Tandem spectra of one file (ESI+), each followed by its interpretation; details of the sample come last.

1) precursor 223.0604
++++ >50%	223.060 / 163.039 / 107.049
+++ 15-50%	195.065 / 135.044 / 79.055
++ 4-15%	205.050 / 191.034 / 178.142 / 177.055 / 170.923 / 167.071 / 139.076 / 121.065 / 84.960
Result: The ion is C11H11O5+. Confidence 1.00. Retention time: 0.7 min.
Annotated peaks: 223.060 = precursor; 205.050 = C11H9O4+ loss of H2O; 195.065 = C10H11O4+ loss of CO; 191.034 = C10H7O4+ loss of CH4O; 177.055 = C10H9O3+ loss of CH2O2; 167.071 = C9H11O3+ loss of C2O2; 163.039 = C9H7O3+ loss of C2H4O2; 139.076 = C8H11O2+ loss of C3O3; 135.044 = C8H7O2+ loss of C3H4O3; 121.065 = C8H9O+; 107.049 = C7H7O+; 79.055 = C6H7+

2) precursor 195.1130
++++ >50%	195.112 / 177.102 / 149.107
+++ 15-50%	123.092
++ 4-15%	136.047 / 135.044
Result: The ion is C10H15N2O2+. Confidence 0.99. Retention time: 2.3 min.
Annotated peaks: 195.112 = precursor; 177.102 = C10H13N2O+ loss of H2O; 149.107 = C9H13N2+ loss of CH2O2; 135.044 = C8H7O2+ loss of C2H8N2; 123.092 = C7H11N2+ loss of C3H4O2
Structure candidates for C10H14N2O2 [M+H]+, most likely first: 3-ethyl-4-(1H-imidazol-5-ylmethyl)oxolan-2-one, CCC1C(=O)OCC1Cc1cnc[nH]1: 11%; Laccarin, CC(O)=C1C(O)=NC2C1=NCCC2C: 7%; 3-(4,5,6,7-tetrahydro-1H-benzimidazol-2-yl)propanoic acid, O=C(O)CCc1nc2c([nH]1)CCCC2: 4%; not listed: 78%

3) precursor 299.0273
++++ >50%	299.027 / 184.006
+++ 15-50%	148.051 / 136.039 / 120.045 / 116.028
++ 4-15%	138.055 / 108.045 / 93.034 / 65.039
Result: Likely formula C10H10N4O3S2 ([M+H]+, ion C10H11N4O3S2+). Confidence 1.00. Retention time: 2.5 min.
Annotated peaks: 299.027 = precursor; 184.006 = C7H6NO3S+; 148.051 = C7H6N3O+; 138.055 = C7H8NO2+; 136.039 = C7H6NO2+; 120.045 = C7H6NO+; 116.028 = C3H6N3S+; 108.045 = C6H6NO+; 93.034 = C6H5O+; 65.039 = C5H5+
Structure candidates for C10H10N4O3S2 [M+H]+, most likely first: Cc1nnc(NS(=O)(=O)c2ccc(NC=O)cc2)s1 (in silico): 22%; not listed: 78%

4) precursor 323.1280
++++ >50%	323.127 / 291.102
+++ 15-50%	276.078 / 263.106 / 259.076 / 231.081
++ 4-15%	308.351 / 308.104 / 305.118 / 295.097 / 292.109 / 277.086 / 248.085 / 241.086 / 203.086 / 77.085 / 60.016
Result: The ion is C20H19O4+. Confidence 1.00. Retention time: 2.7 min.
Annotated peaks: 323.127 = precursor; 308.104 = C19H16O4+•; 305.118 = C20H17O3+ loss of H2O; 295.097 = C18H15O4+ loss of C2H4; 292.109 = C19H16O3+•; 291.102 = C19H15O3+ loss of CH4O; 277.086 = C18H13O3+ loss of C2H6O; 276.078 = C18H12O3+•; 259.076 = C18H11O2+ loss of C2H8O2; 241.086 = C15H13O3+ loss of C5H6O; 231.081 = C17H11O+ loss of C3H8O3; 203.086 = C16H11+

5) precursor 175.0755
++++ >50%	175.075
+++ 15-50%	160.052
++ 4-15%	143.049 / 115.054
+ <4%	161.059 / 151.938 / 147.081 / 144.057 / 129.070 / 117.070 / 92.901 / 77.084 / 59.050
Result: The ion is C11H11O2+. Confidence 1.00. Retention time: 2.7 min.
Annotated peaks: 175.075 = precursor; 161.059 = C10H9O2+ loss of CH2; 160.052 = C10H8O2+•; 147.081 = C10H11O+ loss of CO; 143.049 = C10H7O+ loss of CH4O; 129.070 = C10H9+ loss of CH2O2; 117.070 = C9H9+ loss of C2H2O2; 115.054 = C9H7+ loss of C2H4O2; 59.050 = C3H7O+

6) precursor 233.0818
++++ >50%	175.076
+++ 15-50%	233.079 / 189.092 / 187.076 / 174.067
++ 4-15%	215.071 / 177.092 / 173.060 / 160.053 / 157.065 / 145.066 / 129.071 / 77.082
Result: Likely formula C13H12O4 ([M+H]+, ion C13H13O4+). Confidence 0.94. Retention time: 3.0 min.
Annotated peaks: 233.079 = precursor; 215.071 = C13H11O3+ loss of H2O; 189.092 = C12H13O2+ loss of CO2; 187.076 = C12H11O2+ loss of CH2O2; 177.092 = C11H13O2+ loss of C2O2; 175.076 = C11H11O2+ loss of C2H2O2; 174.067 = C11H10O2+•; 173.060 = C11H9O2+ loss of C2H4O2; 160.053 = C10H8O2+•; 157.065 = C11H9O+ loss of C2H4O3; 129.071 = C10H9+

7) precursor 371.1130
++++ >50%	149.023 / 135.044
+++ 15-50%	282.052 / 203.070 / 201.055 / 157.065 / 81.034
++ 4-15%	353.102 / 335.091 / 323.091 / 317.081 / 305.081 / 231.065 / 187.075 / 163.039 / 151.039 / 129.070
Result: The ion is C20H19O7+. Likely class: Furanoid lignans. Confidence 1.00. Retention time: 3.0 min.
Annotated peaks: 353.102 = C20H17O6+ loss of H2O; 335.091 = C20H15O5+ loss of 2 H2O; 323.091 = C19H15O5+ loss of CH4O2; 317.081 = C20H13O4+ loss of 3 H2O; 305.081 = C19H13O4+ loss of CH6O3; 282.052 = C16H10O5+•; 231.065 = C13H11O4+; 203.070 = C12H11O3+; 201.055 = C12H9O3+; 187.075 = C12H11O2+; 163.039 = C9H7O3+; 157.065 = C11H9O+; 151.039 = C8H7O3+; 149.023 = C8H5O3+; 135.044 = C8H7O2+; 129.070 = C10H9+; 81.034 = C5H5O+

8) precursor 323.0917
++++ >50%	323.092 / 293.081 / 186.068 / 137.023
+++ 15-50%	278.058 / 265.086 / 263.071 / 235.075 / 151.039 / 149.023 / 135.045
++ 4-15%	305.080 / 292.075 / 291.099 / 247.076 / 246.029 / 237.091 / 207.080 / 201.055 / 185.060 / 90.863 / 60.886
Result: The ion is C19H15O5+. Confidence 0.99. Retention time: 3.0 min.
Annotated peaks: 323.092 = precursor; 293.081 = C18H13O4+ loss of CH2O; 278.058 = C17H10O4+•; 265.086 = C17H13O3+ loss of C2H2O2; 263.071 = C17H11O3+ loss of C2H4O2; 247.076 = C17H11O2+ loss of C2H4O3; 237.091 = C16H13O2+ loss of C3H2O3; 235.075 = C16H11O2+ loss of C3H4O3; 201.055 = C12H9O3+; 186.068 = C12H10O2+•; 185.060 = C12H9O2+; 151.039 = C8H7O3+; 149.023 = C8H5O3+; 137.023 = C7H5O3+; 135.045 = C8H7O2+

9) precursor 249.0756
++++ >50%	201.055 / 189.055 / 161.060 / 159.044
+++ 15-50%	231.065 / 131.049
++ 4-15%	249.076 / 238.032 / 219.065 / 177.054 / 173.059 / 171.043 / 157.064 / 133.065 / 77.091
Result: The ion is C13H13O5+. Confidence 0.98. Retention time: 3.0 min.
Annotated peaks: 249.076 = precursor; 231.065 = C13H11O4+ loss of H2O; 219.065 = C12H11O4+ loss of CH2O; 201.055 = C12H9O3+ loss of CH4O2; 189.055 = C11H9O3+ loss of C2H4O2; 177.054 = C10H9O3+ loss of C3H4O2; 173.059 = C11H9O2+ loss of C2H4O3; 161.060 = C10H9O2+ loss of C3H4O3; 159.044 = C10H7O2+ loss of C3H6O3; 133.065 = C9H9O+; 131.049 = C9H7O+

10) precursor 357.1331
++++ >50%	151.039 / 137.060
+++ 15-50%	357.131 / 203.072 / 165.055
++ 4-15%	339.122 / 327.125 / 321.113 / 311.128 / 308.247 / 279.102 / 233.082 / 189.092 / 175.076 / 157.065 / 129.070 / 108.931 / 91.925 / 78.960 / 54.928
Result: The ion is C20H21O6+. Confidence 1.00. Retention time: 3.1 min.
Annotated peaks: 357.131 = precursor; 339.122 = C20H19O5+ loss of H2O; 327.125 = C19H19O5+ loss of CH2O; 321.113 = C20H17O4+ loss of 2 H2O; 311.128 = C19H19O4+ loss of CH2O2; 279.102 = C18H15O3+ loss of C2H6O3; 233.082 = C13H13O4+; 203.072 = C12H11O3+; 189.092 = C12H13O2+; 175.076 = C11H11O2+; 165.055 = C9H9O3+; 157.065 = C11H9O+; 151.039 = C8H7O3+; 137.060 = C8H9O2+; 129.070 = C10H9+
Structure candidates, most likely first: Pluviatilol, COc1cc(C2OCC3C(c4ccc5c(c4)OCO5)OCC23)ccc1O as [M+H]+: 27%; 6-hydroxypinoresinol, COc1cc(C2OCC3C2COC3(O)c2ccc(O)c(OC)c2)ccc1O as [M+H-H2O]+: 23%; 4alpha-hydroxypinoresinol, COc1cc(C2OC(O)C3C(c4ccc(O)c(OC)c4)OCC23)ccc1O as [M+H-H2O]+: 9%; COc1cc(C2OCC3C2=COC3c2ccc(O)c(OC)c2)ccc1O as [M+H]+ (in silico): 4%; not listed: 37%

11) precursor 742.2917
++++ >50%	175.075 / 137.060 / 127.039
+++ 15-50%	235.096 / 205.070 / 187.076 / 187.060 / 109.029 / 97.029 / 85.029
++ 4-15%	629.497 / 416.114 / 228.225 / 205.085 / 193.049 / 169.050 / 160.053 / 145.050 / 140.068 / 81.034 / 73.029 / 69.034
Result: Likely formula C34H44O17 ([M+NH4]+, ion C34H48NO17+). Confidence 1.00. Retention time: 3.1 min.
Annotated peaks: 235.096 = C13H15O4+; 205.085 = C12H13O3+; 205.070 = C8H13O6+; 193.049 = C10H9O4+; 187.076 = C12H11O2+; 187.060 = C8H11O5+; 175.075 = C11H11O2+; 169.050 = C8H9O4+; 145.050 = C6H9O4+; 137.060 = C8H9O2+; 127.039 = C6H7O3+; 109.029 = C6H5O2+; 97.029 = C5H5O2+; 85.029 = C4H5O2+; 81.034 = C5H5O+; 73.029 = C3H5O2+; 69.034 = C4H5O+
Structure candidates for C34H44O17 [M+NH4]+, most likely first: COc1cc(C2OCC3C(c4ccc(OC5OC(COC(C)=O)C(O)C(O)C5O)c(OC)c4)OCC23)ccc1OC1OC(CO)C(O)C(O)C1O (in silico): 10%; not listed: 90%

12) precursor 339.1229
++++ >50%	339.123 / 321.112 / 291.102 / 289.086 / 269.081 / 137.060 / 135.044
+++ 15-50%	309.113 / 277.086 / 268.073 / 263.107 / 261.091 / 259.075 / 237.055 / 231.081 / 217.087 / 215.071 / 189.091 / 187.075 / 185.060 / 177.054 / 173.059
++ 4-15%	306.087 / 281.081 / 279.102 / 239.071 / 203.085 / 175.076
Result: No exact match. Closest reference: Sesamin, c1cc2c(cc1C1OCC3C(c4ccc5c(c4)OCO5)OCC13)OCO2 ([M+H-H2O]+ 337.1071), shifted by +2.0157 (+H2). (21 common, 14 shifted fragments) That gives C20H19O5+. Suggests two more hydrogens (a reduced form). The link is tentative. Retention time: 3.1 min.
Annotated peaks: 339.123 = precursor; 321.112 = C20H17O4+ loss of H2O; 309.113 = C19H17O4+ loss of CH2O; 291.102 = C19H15O3+ loss of CH4O2; 289.086 = C19H13O3+ loss of CH6O2; 281.081 = C17H13O4+ loss of C3H6O; 279.102 = C18H15O3+ loss of C2H4O2; 277.086 = C18H13O3+ loss of C2H6O2; 269.081 = C16H13O4+ loss of C4H6O; 263.107 = C18H15O2+ loss of C2H4O3; 261.091 = C18H13O2+ loss of C2H6O3; 259.075 = C18H11O2+ loss of C2H8O3; 239.071 = C15H11O3+; 237.055 = C15H9O3+; 231.081 = C17H11O+; 217.087 = C13H13O3+; 215.071 = C13H11O3+; 189.091 = C12H13O2+; 187.075 = C12H11O2+; 185.060 = C12H9O2+; 177.054 = C10H9O3+; 175.076 = C11H11O2+; 173.059 = C11H9O2+; 137.060 = C8H9O2+; 135.044 = C8H7O2+

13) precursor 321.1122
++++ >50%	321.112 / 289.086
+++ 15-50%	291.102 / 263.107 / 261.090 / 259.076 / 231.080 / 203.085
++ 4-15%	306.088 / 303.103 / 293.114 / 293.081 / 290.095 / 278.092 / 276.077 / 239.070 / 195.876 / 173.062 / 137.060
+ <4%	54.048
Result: The ion is C20H17O4+. Confidence 1.00. May be an in-source fragment of scan 12. Retention time: 3.1 min.
Annotated peaks: 321.112 = precursor; 306.088 = C19H14O4+•; 303.103 = C20H15O3+ loss of H2O; 293.081 = C18H13O4+ loss of C2H4; 291.102 = C19H15O3+ loss of CH2O; 290.095 = C19H14O3+•; 289.086 = C19H13O3+ loss of CH4O; 263.107 = C18H15O2+ loss of C2H2O2; 259.076 = C18H11O2+ loss of C2H6O2; 239.070 = C15H11O3+ loss of C5H6O; 231.080 = C17H11O+ loss of C3H6O3; 203.085 = C16H11+; 137.060 = C8H9O2+

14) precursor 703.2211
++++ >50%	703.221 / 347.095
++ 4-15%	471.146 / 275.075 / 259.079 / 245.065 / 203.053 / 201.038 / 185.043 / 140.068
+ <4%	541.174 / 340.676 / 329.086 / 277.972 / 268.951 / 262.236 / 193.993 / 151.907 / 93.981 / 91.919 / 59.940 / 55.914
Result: The ion is C32H40NaO16+. Confidence 0.96. Retention time: 3.1 min.
Annotated peaks: 703.221 = precursor; 347.095 = C12H20NaO10+; 329.086 = C12H18NaO9+; 275.075 = C9H16NaO8+; 259.079 = C9H16NaO7+; 245.065 = C8H14NaO7+; 203.053 = C6H12NaO6+; 201.038 = C6H10NaO6+; 185.043 = C6H10NaO5+

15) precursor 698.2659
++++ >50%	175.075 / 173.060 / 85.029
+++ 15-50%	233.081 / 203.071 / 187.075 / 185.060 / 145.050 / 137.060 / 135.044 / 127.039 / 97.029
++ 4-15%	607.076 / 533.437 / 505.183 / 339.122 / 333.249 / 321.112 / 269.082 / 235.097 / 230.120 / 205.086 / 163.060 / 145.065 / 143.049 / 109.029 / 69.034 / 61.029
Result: Likely formula C32H40O16 ([M+NH4]+, ion C32H44NO16+). Confidence 0.99. Retention time: 3.1 min.
Annotated peaks: 321.112 = C20H17O4+; 269.082 = C16H13O4+; 235.097 = C13H15O4+; 233.081 = C13H13O4+; 205.086 = C12H13O3+; 203.071 = C12H11O3+; 187.075 = C12H11O2+; 185.060 = C12H9O2+; 175.075 = C11H11O2+; 173.060 = C11H9O2+; 163.060 = C6H11O5+; 145.065 = C10H9O+; 145.050 = C6H9O4+; 143.049 = C10H7O+; 137.060 = C8H9O2+; 135.044 = C8H7O2+; 127.039 = C6H7O3+; 109.029 = C6H5O2+; 97.029 = C5H5O2+; 85.029 = C4H5O2+; 69.034 = C4H5O+; 61.029 = C2H5O2+
Structure candidates for C32H40O16 [M+NH4]+, most likely first: COc1cc(C2OCC3C(c4ccc5c(c4)OCO5)OCC23)ccc1OC1OC(COC2OC(CO)C(O)C(O)C2O)C(O)C(O)C1O (in silico): 7%; COc1cc(C2OCC3C(c4ccc5c(c4)OCO5)OCC23)ccc1OC1OC(CO)C(O)C(O)C1OC1OC(CO)C(O)C(O)C1O (in silico): 5%; not listed: 88%

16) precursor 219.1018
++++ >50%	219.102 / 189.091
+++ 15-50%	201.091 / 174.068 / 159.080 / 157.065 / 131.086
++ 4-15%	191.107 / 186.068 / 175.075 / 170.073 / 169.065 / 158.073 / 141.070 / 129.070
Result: The ion is C13H15O3+. Confidence 1.00. Retention time: 3.2 min.
Annotated peaks: 219.102 = precursor; 201.091 = C13H13O2+ loss of H2O; 191.107 = C12H15O2+ loss of CO; 189.091 = C12H13O2+ loss of CH2O; 186.068 = C12H10O2+•; 175.075 = C11H11O2+ loss of C2H4O; 174.068 = C11H10O2+•; 169.065 = C12H9O+ loss of CH6O2; 159.080 = C11H11O+ loss of C2H4O2; 157.065 = C11H9O+ loss of C2H6O2; 141.070 = C11H9+ loss of C2H6O3; 131.086 = C10H11+ loss of C3H4O3; 129.070 = C10H9+ loss of C3H6O3

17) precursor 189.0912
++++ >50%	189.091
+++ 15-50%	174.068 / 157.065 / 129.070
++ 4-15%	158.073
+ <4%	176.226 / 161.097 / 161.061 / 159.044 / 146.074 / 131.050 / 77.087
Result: The ion is C12H13O2+. Confidence 1.00. Retention time: 3.2 min.
Annotated peaks: 189.091 = precursor; 174.068 = C11H10O2+•; 161.097 = C11H13O+ loss of CO; 161.061 = C10H9O2+ loss of C2H4; 159.044 = C10H7O2+ loss of C2H6; 158.073 = C11H10O+•; 157.065 = C11H9O+ loss of CH4O; 131.050 = C9H7O+ loss of C3H6O; 129.070 = C10H9+ loss of C2H4O2

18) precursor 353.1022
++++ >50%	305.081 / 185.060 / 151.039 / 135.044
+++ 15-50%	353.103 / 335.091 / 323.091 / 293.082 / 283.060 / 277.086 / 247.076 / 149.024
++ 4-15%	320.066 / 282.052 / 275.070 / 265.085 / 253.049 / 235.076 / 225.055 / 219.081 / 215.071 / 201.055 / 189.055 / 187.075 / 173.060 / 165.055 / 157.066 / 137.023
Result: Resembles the [M+H-H2O]+ spectrum of Sesamin (c1cc2c(cc1C1OCC3C(c4ccc5c(c4)OCO5)OCC13)OCO2, m/z 337.1071); the precursor differs by +O. (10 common, 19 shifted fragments) That gives C20H17O6+. Likely change: an extra oxygen (hydroxylated or oxidized form). Treat the relationship as a lead only. Retention time: 3.2 min.
Annotated peaks: 353.103 = precursor; 305.081 = C19H13O4+ loss of CH4O2; 293.082 = C18H13O4+ loss of C2H4O2; 283.060 = C16H11O5+ loss of C4H6O; 277.086 = C18H13O3+ loss of C2H4O3; 247.076 = C17H11O2+; 235.076 = C16H11O2+; 225.055 = C14H9O3+; 219.081 = C16H11O+; 215.071 = C13H11O3+; 201.055 = C12H9O3+; 189.055 = C11H9O3+; 187.075 = C12H11O2+; 185.060 = C12H9O2+; 173.060 = C11H9O2+; 165.055 = C9H9O3+; 157.066 = C11H9O+; 151.039 = C8H7O3+; 149.024 = C8H5O3+; 135.044 = C8H7O2+

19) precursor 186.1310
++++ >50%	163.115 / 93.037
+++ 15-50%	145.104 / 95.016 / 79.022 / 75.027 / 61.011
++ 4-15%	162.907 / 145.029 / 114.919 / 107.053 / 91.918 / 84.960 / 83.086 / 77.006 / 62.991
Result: Unassigned. Retention time: 3.2 min.

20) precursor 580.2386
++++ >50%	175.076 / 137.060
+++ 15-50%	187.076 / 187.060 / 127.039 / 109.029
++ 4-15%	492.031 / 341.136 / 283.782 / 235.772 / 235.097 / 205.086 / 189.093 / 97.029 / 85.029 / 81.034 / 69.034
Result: Likely formula C28H34O12 ([M+NH4]+, ion C28H38NO12+). Likely class: Lignan glycosides. Confidence 1.00. Retention time: 3.2 min.
Annotated peaks: 235.097 = C13H15O4+; 205.086 = C12H13O3+; 187.076 = C12H11O2+; 187.060 = C8H11O5+; 175.076 = C11H11O2+; 137.060 = C8H9O2+; 127.039 = C6H7O3+; 109.029 = C6H5O2+; 97.029 = C5H5O2+; 85.029 = C4H5O2+; 81.034 = C5H5O+; 69.034 = C4H5O+
Structure candidates for C28H34O12 [M+NH4]+, most likely first: COc1cc(C2OCC3C(c4ccc(OC5OC(COC(C)=O)C(O)C(O)C5O)c(OC)c4)OCC23)ccc1O (in silico): 20%; not listed: 80%

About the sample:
Species named by the depositors: Homo sapiens
MS platform: Q Exactive
Study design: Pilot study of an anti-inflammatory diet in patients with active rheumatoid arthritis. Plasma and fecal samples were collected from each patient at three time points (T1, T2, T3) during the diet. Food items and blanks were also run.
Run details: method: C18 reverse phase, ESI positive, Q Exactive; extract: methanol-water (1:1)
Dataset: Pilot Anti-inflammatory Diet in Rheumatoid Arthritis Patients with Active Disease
